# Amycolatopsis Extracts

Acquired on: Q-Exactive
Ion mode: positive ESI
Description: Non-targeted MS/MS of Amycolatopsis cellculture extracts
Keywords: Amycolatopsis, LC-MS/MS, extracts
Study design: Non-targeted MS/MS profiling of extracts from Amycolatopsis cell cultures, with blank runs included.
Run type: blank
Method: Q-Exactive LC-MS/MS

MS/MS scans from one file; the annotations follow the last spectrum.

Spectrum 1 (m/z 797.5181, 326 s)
537.488  100.0 = C34H65O4+
95.086  20.6 = C7H11+
81.070  15.1 = C6H9+
109.101  11.7 = C8H13+
83.086  10.3 = C6H11+
85.101  8.4 = C6H13+
97.101  8.2 = C7H13+
123.117  5.8 = C9H15+
111.117  4.7 = C8H15+
137.132  4.2 = C10H17+
239.238  3.2
313.273  2.3
Spectrum 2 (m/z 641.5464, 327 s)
115.087  100.0 = C5H11N2O+
641.547  31.1 = C37H73N2O6+ (precursor)
351.301  27.6 = C21H39N2O2+
369.311  14.7 = C21H41N2O3+
116.071  11.8 = C5H10NO2+
352.285  8.9 = C21H38NO3+
333.290  6.3 = C21H37N2O+
133.097  3.0
159.077  2.9
97.076  2.3
Spectrum 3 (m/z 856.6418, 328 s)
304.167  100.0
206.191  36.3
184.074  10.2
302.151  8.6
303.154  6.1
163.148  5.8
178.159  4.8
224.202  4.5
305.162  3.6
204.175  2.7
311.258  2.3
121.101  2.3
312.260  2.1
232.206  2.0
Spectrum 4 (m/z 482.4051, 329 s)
89.060  100.0
133.086  68.0
283.175  38.1 = C12H27O7+ (C13H29N lost)
465.378  30.5 = C25H53O7+ (NH3 lost)
85.101  28.3 = C6H13+
177.112  24.1
195.123  4.3 = C8H19O5+
99.117  4.2 = C7H15+
111.117  4.2 = C8H15+
447.347  3.9
97.101  3.5
239.149  3.4
271.263  3.0
113.133  3.0
Spectrum 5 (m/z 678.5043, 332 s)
537.488  100.0 = C34H65O4+ (C2H8NO4P lost)
95.086  20.8 = C7H11+
81.070  14.6 = C6H9+
109.101  13.6 = C8H13+
83.086  9.7 = C6H11+
97.101  9.0 = C7H13+
123.117  8.0 = C9H15+
85.101  6.9 = C6H13+
111.117  5.1 = C8H15+
137.133  5.0 = C10H17+
268.263  3.7
137.069  2.1
125.133  2.1
Spectrum 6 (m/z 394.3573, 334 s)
195.123  100.0 = C8H19O5+ (C13H29N lost)
89.060  91.3
133.086  52.1
85.101  18.9 = C6H13+
377.327  18.3 = C21H45O5+ (NH3 lost)
177.112  11.8
151.097  9.9 = C6H15O4+
107.070  8.3 = C4H11O3+
349.295  6.8 = C19H41O5+ (C2H7N lost)
223.118  2.9
Spectrum 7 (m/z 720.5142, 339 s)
579.497  100.0 = C36H67O5+ (C2H8NO4P lost)
95.086  13.8 = C7H11+
81.070  12.2 = C6H9+
83.086  10.8 = C6H11+
97.101  9.1 = C7H13+
121.101  8.8 = C9H13+
109.101  7.6 = C8H13+
311.258  6.8 = C19H35O3+
135.117  6.5 = C10H15+
111.117  3.9
123.117  3.9
325.274  3.6
237.222  3.6
149.133  3.4
Spectrum 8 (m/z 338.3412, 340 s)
338.341  100.0 = C22H44NO+ (precursor)
83.086  44.3 = C6H11+
321.315  35.7 = C22H41O+ (NH3 lost)
97.102  32.4 = C7H13+
303.304  26.7 = C22H39+ (H2O + NH3 lost)
81.070  25.2 = C6H9+
95.085  25.2 = C7H11+
109.101  24.3 = C8H13+
111.117  19.0 = C8H15+
135.117  18.5 = C10H15+
149.133  17.8 = C11H17+ (C11H27NO lost)
111.080  12.2 = C7H11O+
121.101  8.5 = C9H13+
163.148  8.3 = C12H19+ (C10H25NO lost)
Spectrum 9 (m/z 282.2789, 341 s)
282.279  100.0 = C18H36NO+ (precursor)
83.086  40.6 = C6H11+ (C12H25NO lost)
265.252  40.0 = C18H33O+ (NH3 lost)
97.101  38.7 = C7H13+ (C11H23NO lost)
247.242  32.9 = C18H31+ (H2O + NH3 lost)
81.070  23.6 = C6H9+
111.117  21.8 = C8H15+ (C10H21NO lost)
135.117  21.5 = C10H15+ (C8H21NO lost)
95.086  20.9 = C7H11+ (C11H25NO lost)
149.133  18.0 = C11H17+ (C7H19NO lost)
121.101  17.3 = C9H13+ (C9H23NO lost)
114.092  15.8 = C6H12NO+ (C12H24 lost)
109.101  15.6 = C8H13+ (C10H23NO lost)
100.076  13.2 = C5H10NO+ (C13H26 lost)
Spectrum 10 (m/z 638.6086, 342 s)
283.263  100.0 = C18H35O2+
311.294  95.1 = C20H39O2+
638.609  49.2 = C40H80NO4+ (precursor)
95.086  4.9 = C7H11+
284.267  3.8
309.278  3.8
97.101  3.2
109.101  2.9
83.086  2.8
521.447  2.8
81.070  2.5
523.476  2.4
310.281  2.2
297.278  2.2
Spectrum 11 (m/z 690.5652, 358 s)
537.488  100.0 = C34H65O4+ (C8H11NO2 lost)
417.300  89.1 = C26H41O4+
91.054  86.3 = C7H7+
431.316  50.5 = C27H43O4+
95.086  38.5 = C7H11+
311.294  29.2 = C20H39O2+
81.070  28.8 = C6H9+
297.278  24.6 = C19H37O2+
109.101  23.5 = C8H13+
85.101  20.5 = C6H13+
83.086  19.2 = C6H11+
97.101  17.5 = C7H13+
123.117  11.7 = C9H15+
283.263  8.8 = C18H35O2+
Spectrum 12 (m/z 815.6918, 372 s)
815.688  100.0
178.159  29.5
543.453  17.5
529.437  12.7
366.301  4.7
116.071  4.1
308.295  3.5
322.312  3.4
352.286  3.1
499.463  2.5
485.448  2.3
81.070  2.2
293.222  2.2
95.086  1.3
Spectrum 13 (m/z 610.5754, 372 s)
283.263  100.0 = C18H35O2+
610.577  32.2 = C38H76NO4+ (precursor)
255.232  18.2 = C16H31O2+
311.293  17.6 = C20H39O2+
282.279  5.3 = C18H36NO+
310.309  4.5 = C20H40NO+
95.086  2.3
355.072  2.1
Spectrum 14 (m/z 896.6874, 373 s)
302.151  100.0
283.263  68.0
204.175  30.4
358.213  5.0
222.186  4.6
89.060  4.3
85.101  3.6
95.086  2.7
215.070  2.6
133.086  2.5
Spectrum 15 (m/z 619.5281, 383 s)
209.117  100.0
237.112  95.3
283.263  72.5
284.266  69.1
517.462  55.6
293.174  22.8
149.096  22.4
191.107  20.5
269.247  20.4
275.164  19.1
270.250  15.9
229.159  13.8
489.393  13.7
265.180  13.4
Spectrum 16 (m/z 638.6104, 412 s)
283.263  100.0 = C18H35O2+
311.294  99.6 = C20H39O2+
638.609  52.6 = C40H80NO4+ (precursor)
519.472  15.5
463.415  4.0
277.180  3.8
95.086  3.8
310.311  2.8
249.185  2.5
165.127  2.5
518.465  2.4
81.070  2.4
83.086  2.3
Spectrum 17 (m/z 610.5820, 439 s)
283.263  100.0 = C18H35O2+
610.578  30.6 = C38H76NO4+ (precursor)
310.310  23.1 = C20H40NO+
282.279  22.2 = C18H36NO+
255.232  18.3 = C16H31O2+
565.567  14.1
311.294  14.1 = C20H39O2+
281.295  9.0
309.326  7.8
299.306  6.4
327.338  4.7
121.101  2.4
95.086  2.2
Spectrum 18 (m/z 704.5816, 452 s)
431.316  100.0 = C27H43O4+
551.503  96.9 = C35H67O4+ (C8H11NO2 lost)
91.054  73.5 = C7H7+
95.086  26.2 = C7H11+
81.070  23.3 = C6H9+
417.299  21.6 = C26H41O4+
109.101  17.8 = C8H13+
83.086  17.3 = C6H11+
97.101  15.9 = C7H13+
85.101  15.6 = C6H13+
123.117  10.7 = C9H15+
445.327  9.4
137.133  5.1 = C10H17+
111.117  4.2 = C8H15+
Spectrum 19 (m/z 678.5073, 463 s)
537.488  100.0 = C34H65O4+ (C2H8NO4P lost)
95.086  17.8 = C7H11+
81.070  12.4 = C6H9+
109.101  10.3 = C8H13+
83.086  8.8 = C6H11+
85.101  7.8 = C6H13+
97.101  6.8 = C7H13+
123.117  6.1 = C9H15+
111.117  4.4 = C8H15+
268.263  3.6
137.132  3.5
299.258  2.0
Spectrum 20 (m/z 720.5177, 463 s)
579.497  100.0 = C36H67O5+ (C2H8NO4P lost)
95.086  17.8 = C7H11+
81.070  13.8 = C6H9+
83.086  11.5 = C6H11+
109.101  10.1 = C8H13+
97.101  10.0 = C7H13+
123.117  6.2 = C9H15+
327.289  5.6 = C20H39O3+
111.117  4.7 = C8H15+
121.101  4.6 = C9H13+
135.117  4.0
85.101  3.8
311.258  3.2
137.133  3.0
Spectrum 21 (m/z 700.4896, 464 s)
164.009  100.0 = C2H8NNaO4P+
120.966  78.5
700.491  42.8 = C36H72NNaO8P+ (precursor)
537.487  41.8
559.471  41.6 = C34H64NaO4+ (C2H8NO4P lost)
657.447  32.5 = C34H67NaO8P+ (C2H5N lost)
95.085  10.3 = C7H11+
81.070  7.9 = C6H9+
83.086  6.8 = C6H11+
109.101  6.7 = C8H13+
85.101  6.1 = C6H13+
97.101  3.3
89.060  3.2
401.205  2.9
Spectrum 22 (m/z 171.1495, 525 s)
171.149  100.0 = C9H19N2O+ (precursor)
89.071  61.3 = C3H9N2O+ (C6H10 lost)
88.953  41.8
148.018  28.2
83.086  18.6 = C6H11+ (C3H8N2O lost)
97.008  13.7
107.086  11.8 = C8H11+ (CH8N2O lost)
130.008  11.7
93.070  10.2 = C7H9+ (C2H10N2O lost)
120.024  5.6
106.963  5.6
100.112  4.7 = C6H14N+ (C3H5NO lost)
125.096  4.2 = C8H13O+ (CH6N2 lost)
142.978  3.8

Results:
1 (797.5181): Likely formula C40H77O13P ([M+H]+, ion C40H78O13P+).
2 (641.5464): Likely formula C37H72N2O6 ([M+H]+, ion C37H73N2O6+).
Possible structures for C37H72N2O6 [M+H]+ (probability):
- CCCCCCCCCCCCCC(O)CC(=O)OC(CCCCCCCCCCCCC)CC(=O)NC(CCCN)C(=O)O (in silico) 12%
- CC(C)CCCCCCCCCCC(O)CC(=O)OC(CCCCCCCCCCC(C)C)CC(=O)NC(CCCN)C(=O)O (in silico) 5%
- none of these 83%
3 (856.6418): No confident match or formula.
4 (482.4051): Likely formula C25H52O7 ([M+NH4]+, ion C25H56NO7+).
Possible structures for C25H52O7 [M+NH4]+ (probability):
- CCCCCCCCCCCCCOCCOCCOCCOCCOCCOCCO 30%
- CC(C)CCCCCCCCCCOCCOCCOCCOCCOCCOCCO 9%
- none of these 61%
5 (678.5043): Ion formula C36H73NO8P+; adduct and structure open.
6 (394.3573): Likely formula C21H44O5 ([M+NH4]+, ion C21H48NO5+). Estimated probability 0.97.
Possible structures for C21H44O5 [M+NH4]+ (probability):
- 2-[2-[2-(2-tridecoxyethoxy)ethoxy]ethoxy]ethanol, CCCCCCCCCCCCCOCCOCCOCCOCCO 13%
- 2-[2-[2-(2-tridecan-7-yloxyethoxy)ethoxy]ethoxy]ethanol, CCCCCCC(CCCCCC)OCCOCCOCCOCCO 6%
- CCCCCCCCCCCC(C)OCCOCCOCCOCCO (in silico) 4%
- none of these 77%
7 (720.5142): Ion formula C38H75NO9P+; adduct and structure open. Estimated probability 0.95.
8 (338.3412): Tentative composition C22H44NO+.
9 (282.2789): [M+H]+ of FA 18:1 amide, C18H35NO; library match, given at the level the spectrum supports.
10 (638.6086): Ion formula C40H80NO4+; adduct and structure open.
11 (690.5652): Likely formula C42H72O6 ([M+NH4]+, ion C42H76NO6+). Class: Glycerolipids. Estimated probability 0.97.
Possible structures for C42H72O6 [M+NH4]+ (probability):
- CCCCCCCCCCCCCCCC(=O)OCC(COC(=O)Cc1ccccc1)OC(=O)CCCCCCCCCCCCCC (in silico) 10%
- CCCCCCCCCCCCCCCC(=O)OC(COC(=O)CCCCCCCCCCCCCC)COC(=O)Cc1ccccc1 (in silico) 5%
- none of these 85%
12 (815.6918): No annotation.
13 (610.5754): Ion formula C38H76NO4+; adduct and structure open.
Possible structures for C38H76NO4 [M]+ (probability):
- bis(2-hexadecanoyloxyethyl)-dimethylazanium, CCCCCCCCCCCCCCCC(=O)OCC[N+](C)(C)CCOC(=O)CCCCCCCCCCCCCCC 18%
- none of these 82%
14 (896.6874): Not annotated.
15 (619.5281): Not annotated.
16 (638.6104): Ion formula C40H80NO4+; adduct and structure open. Estimated probability 0.95.
17 (610.5820): Ion formula C38H76NO4+; adduct and structure open. Estimated probability 0.95.
18 (704.5816): Likely formula C43H74O6 ([M+NH4]+, ion C43H78NO6+). Estimated probability 0.98.
Possible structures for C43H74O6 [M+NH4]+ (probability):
- CCCCCCCCCCCCCCCC(=O)OCC(COC(=O)CCCCCCCCCCCCCCC)OC(=O)Cc1ccccc1 29%
- CCCCCCCCCCCCCCCC(=O)OCC(COC(=O)Cc1ccccc1)OC(=O)CCCCCCCCCCCCCCC (in silico) 9%
- none of these 62%
19 (678.5073): Lipid: PE 31:0 (C36H72NO8P, [M+H]+).
20 (720.5177): Ion formula C38H75NO9P+; adduct and structure open. Class: Glycerophospholipids. Estimated probability 0.95.
21 (700.4896): [M+Na]+ of PE 31:0, C36H72NO8P. This ion alone may not settle the call. Estimated probability 0.92.
22 (171.1495): Likely formula C9H18N2O ([M+H]+, ion C9H19N2O+).
